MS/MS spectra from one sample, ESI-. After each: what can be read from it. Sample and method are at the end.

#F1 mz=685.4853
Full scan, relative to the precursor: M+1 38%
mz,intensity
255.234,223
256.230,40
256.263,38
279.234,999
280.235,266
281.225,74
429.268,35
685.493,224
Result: Ion C38H70O8P-, likely [M-H]- of C38H71O8P; structure open. Estimated probability 0.98. It comes off at 4.0 min. CE 20.
Peak formulas, by exact mass: 255.234 C16H31O2-; 279.234 C18H31O2-; 281.225 C14H34O3P-

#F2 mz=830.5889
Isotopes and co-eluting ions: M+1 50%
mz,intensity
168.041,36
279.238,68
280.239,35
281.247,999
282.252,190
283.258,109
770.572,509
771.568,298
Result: Ion C45H85NO10P-, likely [M+HCOO]- of C44H84NO8P; structure open. Class: Glycerophospholipids. Estimated probability 0.94. It comes off at 4.6 min. CE 20.
Peak formulas, by exact mass: 281.247 C18H33O2-; 770.572 C43H81NO8P- (C2H4O2 lost)

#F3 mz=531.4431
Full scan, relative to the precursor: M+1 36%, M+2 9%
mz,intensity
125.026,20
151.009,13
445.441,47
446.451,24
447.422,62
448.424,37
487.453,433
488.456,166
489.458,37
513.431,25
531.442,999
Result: Ion C34H59O4-, likely [M-H]- of C34H60O4; structure open. Estimated probability 0.90. It comes off at 5.6 min. CE 20.
Peak formulas, by exact mass: 445.441 C31H57O- (C3H2O3 lost); 447.422 C30H55O2- (C4H4O2 lost); 487.453 C33H59O2- (CO2 lost); 513.431 C34H57O3- (H2O lost); 531.442 precursor
Chance of each structure for C34H60O4 [M-H]-: CCCCCCCCCCCCCCCCCCCCCCCCCCCC(=O)c1c(O)cc(O)cc1O (in silico), p=11%; other, p=89%

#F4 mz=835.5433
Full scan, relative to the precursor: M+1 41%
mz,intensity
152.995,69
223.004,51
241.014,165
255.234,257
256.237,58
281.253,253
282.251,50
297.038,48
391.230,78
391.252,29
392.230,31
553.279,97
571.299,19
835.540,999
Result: Ion C43H80O13P-, likely [M-H]- of C43H81O13P; structure open. Class: Glycerophospholipids. Estimated probability 0.99. It comes off at 3.9 min. CE 20.
Peak formulas, by exact mass: 152.995 C3H6O5P-; 255.234 C16H31O2-; 297.038 C9H14O9P-; 391.252 C23H35O5-; 553.279 C25H46O11P-; 835.540 precursor

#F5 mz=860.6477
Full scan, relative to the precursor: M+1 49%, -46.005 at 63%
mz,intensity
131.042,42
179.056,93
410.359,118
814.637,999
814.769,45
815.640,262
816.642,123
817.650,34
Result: Tentative: HexCer 40:1;O4 (C46H89NO10, [M+HCOO]-). It comes off at 4.8 min. CE 20.
Peak formulas, by exact mass: 179.056 C6H11O6-; 814.637 C46H88NO10- (CH2O2 lost); 817.650 C46H89O11- (HNCO lost)

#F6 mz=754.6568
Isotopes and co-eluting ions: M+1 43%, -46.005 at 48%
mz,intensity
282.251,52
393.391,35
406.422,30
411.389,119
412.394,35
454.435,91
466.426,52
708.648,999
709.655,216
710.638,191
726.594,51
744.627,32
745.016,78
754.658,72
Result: Ion formula C45H88NO7-; adduct and structure open. Class: Sphingolipids. Estimated probability 1.00. It comes off at 6.2 min. CE 20.
Peak formulas, by exact mass: 466.426 C29H56NO3-; 708.648 C44H86NO5- (CH2O2 lost); 710.638 C43H84NO6- (C2H4O lost); 754.658 precursor

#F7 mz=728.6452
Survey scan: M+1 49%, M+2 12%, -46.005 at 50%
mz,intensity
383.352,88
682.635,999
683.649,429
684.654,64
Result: Ion formula C43H86NO7-; adduct and structure open. Class: Sphingolipids. Estimated probability 1.00. It comes off at 5.9 min. CE 20.
Peak formulas, by exact mass: 383.352 C24H47O3-; 682.635 C42H84NO5- (CH2O2 lost)

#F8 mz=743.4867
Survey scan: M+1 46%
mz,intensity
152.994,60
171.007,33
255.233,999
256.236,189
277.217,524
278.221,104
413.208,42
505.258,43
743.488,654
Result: Ion formula C40H72O10P-; adduct and structure open. Class: Glycerophospholipids. Estimated probability 1.00. It comes off at 3.6 min. CE 20.
Peak formulas, by exact mass: 255.233 C16H31O2-; 277.217 C18H29O2-; 413.208 C21H34O6P-; 505.258 C24H42O9P-; 743.488 precursor

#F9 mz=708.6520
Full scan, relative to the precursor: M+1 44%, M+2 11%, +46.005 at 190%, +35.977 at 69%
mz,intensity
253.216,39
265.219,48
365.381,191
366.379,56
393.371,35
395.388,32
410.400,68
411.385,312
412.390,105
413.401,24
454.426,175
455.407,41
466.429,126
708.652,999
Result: Ion formula C44H86NO5-; adduct and structure open. Class: Sphingolipids. Estimated probability 0.97. Co-elutes with F6, which gives this ion as a fragment: possibly formed in the source. It comes off at 6.2 min. CE 20.
Peak formulas, by exact mass: 253.216 C16H29O2-; 265.219 C17H29O2-; 365.381 C25H49O-; 393.371 C26H49O2-; 395.388 C26H51O2-; 410.400 C26H52NO2-; 411.385 C26H51O3-; 413.401 C26H53O3-; 454.426 C28H56NO3-; 466.429 C29H56NO3-; 708.652 precursor

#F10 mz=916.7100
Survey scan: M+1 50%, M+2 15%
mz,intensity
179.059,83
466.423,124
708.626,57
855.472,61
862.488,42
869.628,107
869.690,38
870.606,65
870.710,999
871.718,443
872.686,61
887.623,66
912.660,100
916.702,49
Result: Ion formula C51H98NO12-; adduct and structure open. Class: Sphingolipids. Estimated probability 1.00. It comes off at 5.8 min. CE 20.
Peak formulas, by exact mass: 870.710 C50H96NO10- (CH2O2 lost); 872.686 C49H94NO11- (C2H4O lost); 916.702 precursor

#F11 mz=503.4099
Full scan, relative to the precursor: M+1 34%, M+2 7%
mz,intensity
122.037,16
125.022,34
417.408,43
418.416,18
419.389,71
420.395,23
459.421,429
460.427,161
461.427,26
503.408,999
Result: Ion C32H55O4-, likely [M-H]- of C32H56O4; structure open. Estimated probability 0.98. It comes off at 5.1 min. CE 20.
Peak formulas, by exact mass: 417.408 C29H53O- (C3H2O3 lost); 419.389 C28H51O2- (C4H4O2 lost); 459.421 C31H55O2- (CO2 lost); 503.408 precursor
Chance of each structure for C32H56O4 [M-H]-: 1-(2,4,6-trihydroxyphenyl)hexacosan-1-one, CCCCCCCCCCCCCCCCCCCCCCCCCC(=O)c1c(O)cc(O)cc1O, p=46%; other, p=54%

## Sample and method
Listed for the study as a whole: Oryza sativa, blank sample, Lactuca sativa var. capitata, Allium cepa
Instrument: Waters Xevo G2 Q-Tof
Sample metadata: organism: Stevia rebaudiana; growth med: soil (promix and vermiculite); tissue: leaf, stem
Dataset: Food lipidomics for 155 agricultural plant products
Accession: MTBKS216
